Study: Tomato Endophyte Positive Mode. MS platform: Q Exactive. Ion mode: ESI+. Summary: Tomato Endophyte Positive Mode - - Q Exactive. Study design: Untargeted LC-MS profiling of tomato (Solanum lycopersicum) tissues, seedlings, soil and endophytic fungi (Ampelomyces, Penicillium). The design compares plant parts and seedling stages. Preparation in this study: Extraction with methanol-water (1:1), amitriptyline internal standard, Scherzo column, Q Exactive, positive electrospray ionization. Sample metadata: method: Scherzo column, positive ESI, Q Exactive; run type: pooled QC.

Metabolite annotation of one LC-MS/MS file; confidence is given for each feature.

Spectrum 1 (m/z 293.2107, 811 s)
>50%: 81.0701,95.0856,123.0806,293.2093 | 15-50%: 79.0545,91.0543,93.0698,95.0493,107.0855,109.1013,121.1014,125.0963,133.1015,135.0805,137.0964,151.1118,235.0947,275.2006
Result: Assigned ions: 123.0806 C8H11O+, 95.0856 C7H11+. The ion is C18H29O3+. Confidence 1.00.

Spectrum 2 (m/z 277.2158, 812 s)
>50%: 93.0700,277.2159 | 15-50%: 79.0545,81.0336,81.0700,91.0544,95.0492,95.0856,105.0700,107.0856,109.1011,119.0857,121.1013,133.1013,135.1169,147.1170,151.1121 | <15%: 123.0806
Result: Assigned ions: 107.0856 C8H11+, 95.0856 C7H11+, 93.0700 C7H9+, 91.0544 C7H7+, 81.0700 C6H9+, 79.0545 C6H7+. The ion is C18H29O2+. Possibly formed in the source. Confidence 1.00.

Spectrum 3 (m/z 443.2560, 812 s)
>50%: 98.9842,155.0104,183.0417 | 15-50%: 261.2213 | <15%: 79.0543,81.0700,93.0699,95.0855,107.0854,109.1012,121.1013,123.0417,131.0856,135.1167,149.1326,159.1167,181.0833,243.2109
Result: The ion is C23H40O6P+. This ion alone may not settle the call. Confidence 0.94.

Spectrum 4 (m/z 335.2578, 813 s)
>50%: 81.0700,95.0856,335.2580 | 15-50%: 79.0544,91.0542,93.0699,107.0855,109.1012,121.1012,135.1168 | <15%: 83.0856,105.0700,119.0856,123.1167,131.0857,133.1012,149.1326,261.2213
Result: Fragments: 95.0856 C7H11+, 93.0699 C7H9+, 81.0700 C6H9+. The ion is C21H35O3+. Confidence 1.00.

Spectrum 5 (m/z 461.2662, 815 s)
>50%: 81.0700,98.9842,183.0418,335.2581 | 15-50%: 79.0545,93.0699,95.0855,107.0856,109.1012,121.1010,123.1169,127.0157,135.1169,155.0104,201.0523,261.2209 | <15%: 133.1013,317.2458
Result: Fragments: 335.2581 C21H35O3+, 183.0418 C5H12O5P+, 155.0104 C3H8O5P+, 98.9842 H4O4P+, 95.0855 C7H11+, 81.0700 C6H9+. Likely formula C23H41O7P ([M+H]+, ion C23H42O7P+). Likely class: Glycerophospholipids. Confidence 0.99.
Chance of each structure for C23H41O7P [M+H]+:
CCC=CCC=CCC=CCCCCCCCC(=O)OCC(O)COP(=O)(O)OCC 0.43
CCC=CCC=CCC=CCCCCCCCC(=O)OC(CO)COP(=O)(O)OCC (in silico) 0.04
not listed 0.53

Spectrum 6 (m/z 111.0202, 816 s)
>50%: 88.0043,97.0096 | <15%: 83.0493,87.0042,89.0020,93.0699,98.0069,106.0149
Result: No annotation.

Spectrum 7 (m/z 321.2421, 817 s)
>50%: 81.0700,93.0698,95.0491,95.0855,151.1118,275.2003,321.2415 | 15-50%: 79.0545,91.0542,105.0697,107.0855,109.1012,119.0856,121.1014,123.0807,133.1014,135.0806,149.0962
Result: Assigned ions: 275.2003 C18H27O2+, 151.1118 C10H15O+, 95.0491 C6H7O+. Likely formula C20H32O3 ([M+H]+, ion C20H33O3+). Confidence 0.89.

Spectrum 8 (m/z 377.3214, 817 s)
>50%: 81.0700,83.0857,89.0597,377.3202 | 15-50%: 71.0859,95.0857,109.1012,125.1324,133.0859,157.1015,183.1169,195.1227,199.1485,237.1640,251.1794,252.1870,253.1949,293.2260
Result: Fragment formulas: 251.1794 C19H23+, 109.1012 C8H13+, 83.0857 C6H11+, 81.0700 C6H9+. The ion is C28H41+. Likely class: Steroids and steroid derivatives. Confidence 0.94.
Chance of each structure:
CC(C)C(C)C=CC(C)C1CCC2C3=CC=C4C=CCCC4(C)C3=CCC21C as [M+H]+ 0.10
1alpha-hydroxyvitamin D2, C=C1C(=CC=C2CCCC3(C)C2CCC3C(C)C=CC(C)C(C)C)CC(O)CC1O as [M+H-2H2O]+ 0.03
not listed 0.87

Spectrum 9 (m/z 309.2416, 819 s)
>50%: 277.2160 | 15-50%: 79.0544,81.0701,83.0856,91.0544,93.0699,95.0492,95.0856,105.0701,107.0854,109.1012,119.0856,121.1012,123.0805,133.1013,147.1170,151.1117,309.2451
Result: Peaks explained: 277.2160 C18H29O2+, 95.0856 C7H11+, 93.0699 C7H9+, 81.0701 C6H9+. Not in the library, but it fragments like FA 18:3;O offset by +14.0157 = +CH2. 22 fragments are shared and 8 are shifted. Likely C19H32O3, observed as [M+H]+. The link is tentative.

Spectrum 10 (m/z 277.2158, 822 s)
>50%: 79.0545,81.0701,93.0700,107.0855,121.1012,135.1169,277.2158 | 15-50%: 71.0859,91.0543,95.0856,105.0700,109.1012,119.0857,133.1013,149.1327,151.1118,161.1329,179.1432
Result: Fragment formulas: 135.1169 C10H15+, 121.1012 C9H13+, 107.0855 C8H11+, 93.0700 C7H9+, 81.0701 C6H9+, 79.0545 C6H7+. The ion is C18H29O2+. Confidence 1.00.

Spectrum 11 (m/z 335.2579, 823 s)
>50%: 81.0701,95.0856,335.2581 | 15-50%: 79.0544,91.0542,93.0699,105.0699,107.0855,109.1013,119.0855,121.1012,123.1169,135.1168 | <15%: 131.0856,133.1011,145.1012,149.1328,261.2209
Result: Assigned ions: 95.0856 C7H11+, 81.0701 C6H9+. The ion is C21H35O3+. Confidence 1.00.

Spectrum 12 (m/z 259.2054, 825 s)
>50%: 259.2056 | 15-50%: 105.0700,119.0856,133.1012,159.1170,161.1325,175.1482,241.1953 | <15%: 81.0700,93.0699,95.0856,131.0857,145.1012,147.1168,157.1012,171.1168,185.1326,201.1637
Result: Fragment formulas: 241.1953 C18H25+, 175.1482 C13H19+, 159.1170 C12H15+, 119.0856 C9H11+. The ion is C18H27O+. Likely class: Fatty Acyls. Confidence 1.00.

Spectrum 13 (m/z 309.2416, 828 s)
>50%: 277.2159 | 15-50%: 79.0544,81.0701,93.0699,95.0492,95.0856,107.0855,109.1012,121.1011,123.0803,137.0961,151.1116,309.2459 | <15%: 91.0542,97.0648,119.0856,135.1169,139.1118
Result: Main product ions: 277.2159 C18H29O2+, 137.0961 C9H13O+, 121.1011 C9H13+, 95.0856 C7H11+, 93.0699 C7H9+, 81.0701 C6H9+. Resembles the [M+H]+ spectrum of FA 18:3;O (m/z 295.2268); the precursor differs by +CH2. 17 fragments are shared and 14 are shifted. Likely C19H32O3, observed as [M+H]+. The scaffold is a hypothesis.

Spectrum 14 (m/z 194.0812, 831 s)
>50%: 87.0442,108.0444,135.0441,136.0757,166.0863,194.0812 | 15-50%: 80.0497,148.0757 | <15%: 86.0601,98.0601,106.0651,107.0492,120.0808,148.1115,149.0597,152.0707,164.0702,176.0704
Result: Assigned ions: 166.0863 C9H12NO2+, 135.0441 C8H7O2+, 87.0442 C4H7O2+. The ion is C10H12NO3+. Confidence 0.99.

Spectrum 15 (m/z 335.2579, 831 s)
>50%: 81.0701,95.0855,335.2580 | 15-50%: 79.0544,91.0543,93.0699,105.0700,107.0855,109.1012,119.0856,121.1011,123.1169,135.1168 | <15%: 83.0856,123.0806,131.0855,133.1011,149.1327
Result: Peaks explained: 95.0855 C7H11+, 81.0701 C6H9+. The ion is C21H35O3+. Confidence 1.00.

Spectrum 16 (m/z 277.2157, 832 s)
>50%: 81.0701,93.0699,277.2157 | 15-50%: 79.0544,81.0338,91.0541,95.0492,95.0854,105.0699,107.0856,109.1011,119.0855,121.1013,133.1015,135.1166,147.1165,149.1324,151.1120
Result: The ion is C18H29O2+. Confidence 1.00.

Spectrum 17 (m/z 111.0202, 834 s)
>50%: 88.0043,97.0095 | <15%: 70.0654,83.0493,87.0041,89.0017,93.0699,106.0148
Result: Unassigned.

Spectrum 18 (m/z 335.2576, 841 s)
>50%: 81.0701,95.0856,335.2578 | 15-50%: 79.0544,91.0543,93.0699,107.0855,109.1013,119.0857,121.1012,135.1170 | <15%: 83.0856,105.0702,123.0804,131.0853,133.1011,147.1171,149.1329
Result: The ion is C21H35O3+. Confidence 1.00.

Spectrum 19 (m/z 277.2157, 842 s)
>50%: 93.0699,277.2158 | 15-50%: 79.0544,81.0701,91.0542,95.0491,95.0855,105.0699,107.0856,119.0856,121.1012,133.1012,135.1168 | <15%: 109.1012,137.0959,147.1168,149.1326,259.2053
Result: Fragment formulas: 95.0855 C7H11+, 93.0699 C7H9+, 81.0701 C6H9+, 79.0544 C6H7+. The ion is C18H29O2+. Confidence 1.00.

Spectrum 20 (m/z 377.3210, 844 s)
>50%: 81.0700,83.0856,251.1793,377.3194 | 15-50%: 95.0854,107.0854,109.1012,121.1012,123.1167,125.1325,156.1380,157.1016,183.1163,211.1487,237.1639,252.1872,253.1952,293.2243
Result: Assigned ions: 253.1952 C19H25+, 251.1793 C19H23+, 157.1016 C12H13+, 109.1012 C8H13+, 83.0856 C6H11+, 81.0700 C6H9+. The ion is C28H41+. Confidence 0.94.
Chance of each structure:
CC(C)C(C)C=CC(C)C1CCC2C3=CC=C4C=CCCC4(C)C3=CCC21C as [M+H]+ 0.10
1alpha-hydroxyvitamin D2, C=C1C(=CC=C2CCCC3(C)C2CCC3C(C)C=CC(C)C(C)C)CC(O)CC1O as [M+H-2H2O]+ 0.03
not listed 0.87

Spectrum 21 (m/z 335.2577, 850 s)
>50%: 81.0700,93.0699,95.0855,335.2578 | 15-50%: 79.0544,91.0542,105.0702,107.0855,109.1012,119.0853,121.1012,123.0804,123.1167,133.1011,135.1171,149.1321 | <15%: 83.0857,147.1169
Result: Fragments: 109.1012 C8H13+, 107.0855 C8H11+, 95.0855 C7H11+, 93.0699 C7H9+, 81.0700 C6H9+, 79.0544 C6H7+. The ion is C21H35O3+. Confidence 1.00.

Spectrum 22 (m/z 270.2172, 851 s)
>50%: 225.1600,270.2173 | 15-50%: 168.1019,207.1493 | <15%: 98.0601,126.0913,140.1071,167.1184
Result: Main product ions: 225.1600 C12H21N2O2+, 168.1019 C9H14NO2+. Likely formula C14H27N3O2 ([M+H]+, ion C14H28N3O2+). Confidence 0.90.

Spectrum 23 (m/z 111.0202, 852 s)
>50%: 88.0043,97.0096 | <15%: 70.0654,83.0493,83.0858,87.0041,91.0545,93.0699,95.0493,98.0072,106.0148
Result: No annotation.

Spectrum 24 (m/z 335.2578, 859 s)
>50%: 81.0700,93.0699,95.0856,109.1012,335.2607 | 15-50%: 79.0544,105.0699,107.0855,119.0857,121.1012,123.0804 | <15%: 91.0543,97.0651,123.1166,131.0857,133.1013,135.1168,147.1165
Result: Peaks explained: 121.1012 C9H13+, 109.1012 C8H13+, 107.0855 C8H11+, 95.0856 C7H11+, 93.0699 C7H9+, 81.0700 C6H9+. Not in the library, but it fragments like *OCC1CO1 with * = one 20:4 acyl chain offset by -26.0157 = -C2H2. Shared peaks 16, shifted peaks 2. So [M+H]+ of C21H34O3. Probably C2H2 fewer; the site is not known. The scaffold is a hypothesis.

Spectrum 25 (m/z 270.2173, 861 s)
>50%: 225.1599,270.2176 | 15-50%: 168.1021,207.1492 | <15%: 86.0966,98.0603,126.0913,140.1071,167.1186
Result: Assigned ions: 225.1599 C12H21N2O2+, 207.1492 C12H19N2O+, 168.1021 C9H14NO2+. Likely formula C14H27N3O2 ([M+H]+, ion C14H28N3O2+). Confidence 0.90.

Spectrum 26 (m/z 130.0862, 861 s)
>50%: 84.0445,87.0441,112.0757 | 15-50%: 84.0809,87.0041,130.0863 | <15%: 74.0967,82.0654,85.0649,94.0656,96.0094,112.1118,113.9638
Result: Peaks explained: 112.0757 C6H10NO+, 87.0441 C4H7O2+, 84.0809 C5H10N+, 84.0445 C4H6NO+. Likely formula C6H11NO2 ([M+H]+, ion C6H12NO2+). Confidence 0.86.

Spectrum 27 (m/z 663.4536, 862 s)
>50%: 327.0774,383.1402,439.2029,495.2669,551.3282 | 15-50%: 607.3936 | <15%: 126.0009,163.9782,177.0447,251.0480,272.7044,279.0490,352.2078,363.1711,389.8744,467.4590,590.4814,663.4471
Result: No confident match or formula.

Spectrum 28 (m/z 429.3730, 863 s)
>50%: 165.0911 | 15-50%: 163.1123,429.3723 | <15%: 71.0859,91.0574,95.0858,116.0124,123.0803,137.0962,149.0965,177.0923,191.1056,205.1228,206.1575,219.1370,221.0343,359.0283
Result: Assigned ions: 205.1228 C13H17O2+, 165.0911 C10H13O2+, 163.1123 C11H15O+, 149.0965 C10H13O+, 137.0962 C9H13O+, 95.0858 C7H11+. The ion is C29H49O2+. Likely class: Prenol lipids. Confidence 0.98.

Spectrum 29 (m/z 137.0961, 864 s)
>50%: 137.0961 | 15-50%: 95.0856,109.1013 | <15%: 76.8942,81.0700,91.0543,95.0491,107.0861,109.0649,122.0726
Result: Main product ions: 109.1013 C8H13+, 109.0649 C7H9O+, 95.0856 C7H11+, 95.0491 C6H7O+, 91.0543 C7H7+, 81.0700 C6H9+. The ion is C9H13O+. Confidence 1.00.
